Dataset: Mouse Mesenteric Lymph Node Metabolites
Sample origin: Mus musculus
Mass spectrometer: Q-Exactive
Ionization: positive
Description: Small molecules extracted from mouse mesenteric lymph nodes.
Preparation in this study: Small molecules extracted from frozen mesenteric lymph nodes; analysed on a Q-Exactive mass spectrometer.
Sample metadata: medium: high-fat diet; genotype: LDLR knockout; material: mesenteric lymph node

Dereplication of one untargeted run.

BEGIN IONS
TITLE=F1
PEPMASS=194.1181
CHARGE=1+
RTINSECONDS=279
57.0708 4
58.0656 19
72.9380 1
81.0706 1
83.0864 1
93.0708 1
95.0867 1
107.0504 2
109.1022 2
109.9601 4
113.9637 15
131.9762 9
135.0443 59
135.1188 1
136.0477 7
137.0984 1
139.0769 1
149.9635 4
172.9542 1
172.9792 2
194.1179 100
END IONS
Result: Ion formula C11H16NO2+; adduct and structure open. Confidence 0.92.
Peaks:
194.1179: C11H16NO2+ (precursor)
135.0443: C8H7O2+ (loss of C3H9N)
58.0656: C3H8N+
57.0708: C4H9+
Ranked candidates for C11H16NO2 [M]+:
(4-carboxyphenyl)methyl-trimethylazanium, C[N+](C)(C)Cc1ccc(C(=O)O)cc1: 0.22
(3-carboxyphenyl)methyl-trimethylazanium, C[N+](C)(C)Cc1cccc(C(=O)O)c1: 0.06
other: 0.72

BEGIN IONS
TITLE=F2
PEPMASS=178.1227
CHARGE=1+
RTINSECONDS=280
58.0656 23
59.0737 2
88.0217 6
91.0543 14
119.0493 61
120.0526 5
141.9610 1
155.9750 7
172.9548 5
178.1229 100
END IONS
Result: Ion formula C11H16NO+; adduct and structure open. Confidence 1.00.
Peaks:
178.1229: C11H16NO+ (precursor)
119.0493: C8H7O+ (loss of C3H9N)
91.0543: C7H7+ (loss of C4H9NO)
58.0656: C3H8N+
Ranked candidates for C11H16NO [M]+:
(3-formylphenyl)methyl-trimethylazanium, C[N+](C)(C)Cc1cccc(C=O)c1: 0.34
(2-formylphenyl)methyl-trimethylazanium, C[N+](C)(C)Cc1ccccc1C=O: 0.27
trimethyl(phenacyl)azanium, C[N+](C)(C)CC(=O)c1ccccc1: 0.16
(4-formylphenyl)methyl-trimethylazanium, C[N+](C)(C)Cc1ccc(C=O)cc1: 0.04
other: 0.19

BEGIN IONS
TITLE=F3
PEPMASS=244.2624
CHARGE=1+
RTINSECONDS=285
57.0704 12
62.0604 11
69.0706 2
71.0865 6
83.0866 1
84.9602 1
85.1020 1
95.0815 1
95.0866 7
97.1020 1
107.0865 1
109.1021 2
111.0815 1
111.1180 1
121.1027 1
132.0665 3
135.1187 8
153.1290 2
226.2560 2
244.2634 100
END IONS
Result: Likely formula C15H33NO ([M+H]+, ion C15H34NO+). Confidence 0.93.
Peaks:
244.2634: C15H34NO+ (precursor)
111.1180: C8H15+
109.1021: C8H13+
97.1020: C7H13+
95.0866: C7H11+
85.1020: C6H13+
83.0866: C6H11+
71.0865: C5H11+
69.0706: C5H9+
62.0604: C2H8NO+
57.0704: C4H9+
Ranked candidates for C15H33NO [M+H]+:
2-(tridecan-2-ylamino)ethanol, CCCCCCCCCCCC(C)NCCO: 0.49
other: 0.51

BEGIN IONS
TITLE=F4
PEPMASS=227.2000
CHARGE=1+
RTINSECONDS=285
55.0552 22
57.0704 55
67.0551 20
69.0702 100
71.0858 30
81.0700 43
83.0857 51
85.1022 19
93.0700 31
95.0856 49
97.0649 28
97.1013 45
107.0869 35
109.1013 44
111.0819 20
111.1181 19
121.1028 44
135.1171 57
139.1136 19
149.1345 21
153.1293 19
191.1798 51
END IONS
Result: Ion formula C14H27O2+; adduct and structure open. Confidence 1.00.
Peaks:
191.1798: C14H23+ (loss of 2 H2O)
111.1181: C8H15+
109.1013: C8H13+
97.1013: C7H13+
97.0649: C6H9O+
95.0856: C7H11+
93.0700: C7H9+
85.1022: C6H13+
83.0857: C6H11+
81.0700: C6H9+
71.0858: C5H11+
69.0702: C5H9+
67.0551: C5H7+
57.0704: C4H9+
55.0552: C4H7+

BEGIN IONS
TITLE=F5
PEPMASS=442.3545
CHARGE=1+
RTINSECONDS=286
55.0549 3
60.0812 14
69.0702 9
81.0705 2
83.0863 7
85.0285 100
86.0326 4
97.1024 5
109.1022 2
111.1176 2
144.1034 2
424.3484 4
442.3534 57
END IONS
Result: [M+H]+ of CAR 18:1;O, C25H47NO5 (rule-based lipid annotation). The places of the oxygens and of any double bond are not determined.
Peaks:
442.3534: C25H48NO5+ (precursor)
97.1024: C7H13+
85.0285: C4H5O2+
83.0863: C6H11+
69.0702: C5H9+
60.0812: C3H10N+
